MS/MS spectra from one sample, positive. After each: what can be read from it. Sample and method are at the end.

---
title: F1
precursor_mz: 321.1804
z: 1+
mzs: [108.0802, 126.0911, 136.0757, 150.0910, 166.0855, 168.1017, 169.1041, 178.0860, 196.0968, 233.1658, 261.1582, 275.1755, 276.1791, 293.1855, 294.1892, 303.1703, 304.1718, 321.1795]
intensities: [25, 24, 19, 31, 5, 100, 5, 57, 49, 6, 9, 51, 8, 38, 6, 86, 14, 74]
assignment: ["C7H10N+", "C7H12NO+", "C8H10NO+", "C9H12NO+", "C9H12NO2+", "C9H14NO2+", null, "C10H12NO2+", "C10H14NO3+", null, null, "C16H23N2O2+ (loss of CH2O2)", null, "C16H25N2O3+ (loss of CO)", null, "C17H23N2O3+ (loss of H2O)", null, "C17H25N2O4+ (precursor)"]
-> C17H25N2O4+; most likely C17H24N2O4 as [M+H]+. No structure assigned. Retention 169 s.

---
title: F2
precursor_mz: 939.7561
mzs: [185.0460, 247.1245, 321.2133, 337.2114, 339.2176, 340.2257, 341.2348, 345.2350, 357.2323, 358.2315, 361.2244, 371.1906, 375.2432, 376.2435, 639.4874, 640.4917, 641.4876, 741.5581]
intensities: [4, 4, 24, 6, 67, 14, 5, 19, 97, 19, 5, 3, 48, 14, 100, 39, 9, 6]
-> No confident match or formula. Retention 327 s.

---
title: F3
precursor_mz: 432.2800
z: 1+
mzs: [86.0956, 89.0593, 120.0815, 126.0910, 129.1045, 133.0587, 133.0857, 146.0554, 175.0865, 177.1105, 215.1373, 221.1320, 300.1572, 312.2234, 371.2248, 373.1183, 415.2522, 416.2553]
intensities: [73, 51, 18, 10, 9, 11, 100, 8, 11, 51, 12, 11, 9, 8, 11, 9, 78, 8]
assignment: [null, "C4H9O2+", null, null, null, null, "C6H13O3+", null, null, null, null, "C17H17+", null, null, null, null, "C18H39O10+ (loss of NH3)", null]
-> Ion formula C18H42NO10+; adduct and structure open. This ion alone may not settle the call. Retention 147 s.

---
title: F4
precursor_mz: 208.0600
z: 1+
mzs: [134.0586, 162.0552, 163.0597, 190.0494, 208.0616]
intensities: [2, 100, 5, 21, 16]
assignment: [null, "C9H8NO2+ (loss of CH2O2)", null, "C10H8NO3+ (loss of H2O)", "C10H10NO4+ (precursor)"]
-> C10H10NO4+; most likely C10H9NO4 as [M+H]+. No structure assigned. Retention 92 s.
Candidates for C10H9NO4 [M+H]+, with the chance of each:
  2-(6-hydroxy-2-oxo-1,3-dihydroindol-3-yl)acetic acid, O=C(O)CC1C(=O)Nc2cc(O)ccc21: 8%
  2-(7-hydroxy-2-oxo-1,3-dihydroindol-3-yl)acetic acid, O=C(O)CC1C(=O)Nc2c(O)cccc21: 7%
  2-(5-hydroxy-2-oxo-1,3-dihydroindol-3-yl)acetic acid, O=C(O)CC1C(=O)Nc2ccc(O)cc21 (in silico): 5%
  none of these: 80%

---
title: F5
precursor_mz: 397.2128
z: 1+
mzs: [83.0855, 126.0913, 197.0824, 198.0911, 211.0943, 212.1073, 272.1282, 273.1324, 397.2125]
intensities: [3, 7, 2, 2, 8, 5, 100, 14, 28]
assignment: [null, "C7H12NO+", null, null, null, "C14H14NO+", "C16H18NO3+", null, "C23H29N2O4+ (precursor)"]
-> Ion formula C23H29N2O4+; adduct and structure open. Retention 162 s.

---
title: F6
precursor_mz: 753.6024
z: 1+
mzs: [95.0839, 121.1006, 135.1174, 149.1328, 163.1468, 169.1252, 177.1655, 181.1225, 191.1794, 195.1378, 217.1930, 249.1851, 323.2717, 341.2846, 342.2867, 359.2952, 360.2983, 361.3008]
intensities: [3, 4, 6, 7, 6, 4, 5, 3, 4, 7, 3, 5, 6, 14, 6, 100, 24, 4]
assignment: [null, null, "C10H15+", "C11H17+", null, null, null, null, null, "C12H19O2+", null, "C16H25O2+", "C24H35+", "C24H37O+", null, "C24H39O2+", null, null]
-> Ion formula C48H81O6+; adduct and structure open. Likely class: Steroids and steroid derivatives. Retention 309 s.

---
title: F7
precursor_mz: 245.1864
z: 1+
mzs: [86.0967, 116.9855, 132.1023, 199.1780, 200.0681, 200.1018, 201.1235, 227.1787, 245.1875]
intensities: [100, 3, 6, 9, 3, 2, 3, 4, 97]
assignment: ["C5H12N+", null, "C6H14NO2+", null, null, null, null, null, "C12H25N2O3+ (precursor)"]
-> C12H24N2O3, seen as [M+H]+. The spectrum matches Leucylleucine, CC(C)CC(N)C(=O)NC(CC(C)C)C(=O)O (MSI level 2). The spectrum does not separate it from H-Leu-Ile-OH (CCC(C)C(NC(=O)C(N)CC(C)C)C(=O)O). Class: Carboxylic acids and derivatives. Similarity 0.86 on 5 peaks. Retention 101 s.

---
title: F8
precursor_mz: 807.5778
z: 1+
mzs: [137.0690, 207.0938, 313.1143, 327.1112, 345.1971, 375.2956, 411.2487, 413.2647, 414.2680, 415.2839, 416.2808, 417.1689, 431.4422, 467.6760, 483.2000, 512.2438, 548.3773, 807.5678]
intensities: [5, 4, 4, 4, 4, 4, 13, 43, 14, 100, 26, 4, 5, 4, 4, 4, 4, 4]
assignment: [null, null, null, null, null, null, "C24H36NaO4+", "C24H38NaO4+", null, "C26H39O4+", null, null, null, null, "C25H32NaO8+", null, null, "C48H80NaO8+ (precursor)"]
-> Ion formula C48H80NaO8+; adduct and structure open. Likely class: Steroids and steroid derivatives. Retention 230 s.

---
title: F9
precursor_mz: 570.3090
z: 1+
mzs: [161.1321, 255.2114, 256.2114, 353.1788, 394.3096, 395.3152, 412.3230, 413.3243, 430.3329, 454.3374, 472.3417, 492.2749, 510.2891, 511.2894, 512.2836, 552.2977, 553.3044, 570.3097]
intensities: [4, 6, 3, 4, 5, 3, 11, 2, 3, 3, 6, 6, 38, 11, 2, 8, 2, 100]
assignment: ["C12H17+", "C19H27+", null, "C19H29O4S+", "C27H40NO+", "C24H43O4+", null, null, null, null, "C29H46NO4+ (loss of H2O4S)", null, "C27H44NO6S+ (loss of C2H4O2)", null, null, "C29H46NO7S+ (loss of H2O)", null, "C29H48NO8S+ (precursor)"]
-> C29H48NO8S+; most likely C29H47NO8S as [M+H]+. No structure assigned. Likely class: Steroids and steroid derivatives. Retention 179 s.

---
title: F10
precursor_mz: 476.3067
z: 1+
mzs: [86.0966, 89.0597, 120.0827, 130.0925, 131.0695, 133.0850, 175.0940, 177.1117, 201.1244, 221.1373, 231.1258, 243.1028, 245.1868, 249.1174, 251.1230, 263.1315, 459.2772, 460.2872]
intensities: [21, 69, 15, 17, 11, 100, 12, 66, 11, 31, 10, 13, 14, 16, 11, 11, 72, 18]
assignment: [null, "C4H9O2+", null, null, "C6H11O3+", "C6H13O3+", null, "C8H17O4+", null, "C10H21O5+", null, null, null, null, null, null, null, null]
-> Ion formula C20H46NO11+; adduct and structure open. Likely class: Organooxygen compounds. Retention 150 s.

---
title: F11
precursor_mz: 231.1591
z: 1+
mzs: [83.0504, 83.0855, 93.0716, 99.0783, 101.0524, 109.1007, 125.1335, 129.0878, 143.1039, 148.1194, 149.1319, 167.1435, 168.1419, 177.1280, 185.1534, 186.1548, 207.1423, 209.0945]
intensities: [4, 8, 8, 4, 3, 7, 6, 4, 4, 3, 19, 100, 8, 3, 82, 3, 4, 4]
assignment: [null, "C6H11+", null, null, null, "C8H13+", null, null, null, null, "C11H17+ (loss of CH6O4)", "C11H19O+ (loss of CH2O2 + H2O)", null, null, "C11H21O2+ (loss of CH2O2)", null, null, null]
-> C12H23O4+; most likely C12H22O4 as [M+H]+. No structure assigned. Retention 190 s.

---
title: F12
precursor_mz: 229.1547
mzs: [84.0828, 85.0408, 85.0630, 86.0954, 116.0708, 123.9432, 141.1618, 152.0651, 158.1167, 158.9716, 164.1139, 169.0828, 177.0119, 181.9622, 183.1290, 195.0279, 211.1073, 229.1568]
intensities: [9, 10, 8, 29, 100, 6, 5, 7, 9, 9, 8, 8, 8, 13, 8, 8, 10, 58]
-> Unassigned. Retention 72 s.

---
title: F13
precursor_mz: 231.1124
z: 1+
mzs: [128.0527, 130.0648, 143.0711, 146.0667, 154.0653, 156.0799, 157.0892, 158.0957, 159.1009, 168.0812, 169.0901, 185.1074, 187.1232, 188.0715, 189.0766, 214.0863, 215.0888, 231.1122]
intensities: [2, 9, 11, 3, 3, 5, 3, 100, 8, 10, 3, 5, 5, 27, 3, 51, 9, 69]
assignment: [null, "C9H8N+ indolylmethyl (quinolinium)", null, null, "C11H8N+ (loss of C2H7NO2)", null, null, "C11H12N+ (loss of C2H3NO2)", null, "C12H10N+ (loss of CH5NO2)", null, null, null, null, null, "C13H12NO2+ (loss of NH3)", null, "C13H15N2O2+ (precursor)"]
-> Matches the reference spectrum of Tetrahydroharman-3-carboxylic acid. Formula C13H14N2O2, ion [M+H]+, structure CC1NC(C(=O)O)Cc2c1[nH]c1ccccc21. Class: Alkaloids and derivatives / Harmala alkaloids. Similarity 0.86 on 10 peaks. Retention 106 s.

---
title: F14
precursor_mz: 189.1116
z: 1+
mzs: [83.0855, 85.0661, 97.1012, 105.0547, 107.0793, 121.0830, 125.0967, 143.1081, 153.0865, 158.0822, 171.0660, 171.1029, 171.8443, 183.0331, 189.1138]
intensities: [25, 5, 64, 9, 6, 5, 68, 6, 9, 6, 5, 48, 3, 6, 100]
assignment: ["C6H11+", null, "C7H13+ (loss of C2H4O4)", null, null, null, "C8H13O+ (loss of CH2O2 + H2O)", null, null, null, null, null, null, null, "C9H17O4+ (precursor)"]
-> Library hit: Azelaic acid; C9H16O4; [M+H]+; O=C(O)CCCCCCCC(=O)O. In shorthand, FA 9:1;O2. Class: Lipids and lipid-like molecules > Fatty Acyls. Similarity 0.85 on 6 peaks. Retention 162 s.

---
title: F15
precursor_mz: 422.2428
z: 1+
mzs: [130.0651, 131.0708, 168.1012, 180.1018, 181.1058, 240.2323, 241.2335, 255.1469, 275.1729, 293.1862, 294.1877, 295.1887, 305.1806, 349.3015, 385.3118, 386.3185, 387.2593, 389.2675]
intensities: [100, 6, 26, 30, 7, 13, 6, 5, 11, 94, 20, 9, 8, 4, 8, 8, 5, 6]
assignment: ["C9H8N+", null, "C9H14NO2+", "C10H14NO2+", null, null, null, null, null, "C16H25N2O3+", null, null, null, null, null, null, null, null]
-> C25H32N3O3+; most likely C25H31N3O3 as [M+H]+. No structure assigned. Retention 205 s.

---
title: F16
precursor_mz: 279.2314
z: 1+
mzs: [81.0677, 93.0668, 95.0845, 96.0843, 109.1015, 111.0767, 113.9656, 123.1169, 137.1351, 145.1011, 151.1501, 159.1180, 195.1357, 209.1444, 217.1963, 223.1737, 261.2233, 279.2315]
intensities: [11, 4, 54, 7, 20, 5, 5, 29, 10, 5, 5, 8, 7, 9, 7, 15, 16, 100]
assignment: [null, null, "C7H11+", null, "C8H13+", null, null, "C9H15+", null, "C11H13+", null, null, null, null, null, null, null, "C18H31O2+ (precursor)"]
-> Ion formula C18H31O2+; adduct and structure open. Retention 359 s.

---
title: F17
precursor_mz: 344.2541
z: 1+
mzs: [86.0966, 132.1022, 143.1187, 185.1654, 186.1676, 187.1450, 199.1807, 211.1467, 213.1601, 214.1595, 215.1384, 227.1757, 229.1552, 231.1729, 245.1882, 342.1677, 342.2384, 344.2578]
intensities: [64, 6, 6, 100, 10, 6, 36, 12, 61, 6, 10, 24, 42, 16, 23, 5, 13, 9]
assignment: ["C5H12N+", "C6H14NO2+", "C7H15N2O+", "C10H21N2O+", null, null, "C11H23N2O+", null, "C11H21N2O2+", "C15H20N+", "C10H19N2O3+", "C12H23N2O2+", "C11H21N2O3+", "C14H21N3+•", "C15H23N3+•", null, null, "C17H34N3O4+ (precursor)"]
-> C17H34N3O4+; most likely C17H33N3O4 as [M+H]+. No structure assigned. Retention 151 s.

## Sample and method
Sample origin: Homo sapiens
Acquired on: maXis
Material: feces
Method: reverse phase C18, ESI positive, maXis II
Extract: methanol-water (1:1)
Clinical group: healthy
Project: twin study
